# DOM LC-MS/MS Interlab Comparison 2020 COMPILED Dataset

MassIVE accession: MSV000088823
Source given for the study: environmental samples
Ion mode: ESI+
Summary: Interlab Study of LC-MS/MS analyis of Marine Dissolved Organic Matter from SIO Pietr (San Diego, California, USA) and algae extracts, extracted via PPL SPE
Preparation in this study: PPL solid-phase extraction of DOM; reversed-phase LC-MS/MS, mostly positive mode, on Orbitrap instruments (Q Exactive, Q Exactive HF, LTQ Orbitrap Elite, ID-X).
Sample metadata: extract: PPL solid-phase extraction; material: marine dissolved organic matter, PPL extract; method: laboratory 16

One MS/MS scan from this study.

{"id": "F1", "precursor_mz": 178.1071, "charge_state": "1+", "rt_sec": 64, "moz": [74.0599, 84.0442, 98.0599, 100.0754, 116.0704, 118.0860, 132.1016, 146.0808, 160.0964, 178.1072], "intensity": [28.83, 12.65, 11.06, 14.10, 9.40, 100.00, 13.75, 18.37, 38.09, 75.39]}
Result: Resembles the [M+H]+ spectrum of 3-hydroxybutyroyl homoserine (CC(O)CC(=O)NC(CCO)C(=O)O, m/z 206.1023); the precursor differs by -CO. Likely C7H15NO4, observed as [M+H]+. The link is tentative.
Fragment ions: 74.0599: C3H8NO+ | 84.0442: C4H6NO+ (C3H10O3 lost) | 100.0754: C5H10NO+ (C2H6O3 lost) | 116.0704: C5H10NO2+ (C2H6O2 lost) | 118.0860: C5H12NO2+ (C2H4O2 lost) | 146.0808: C6H12NO3+ (CH4O lost) | 160.0964: C7H14NO3+ (H2O lost) | 178.1072: C7H16NO4+ precursor
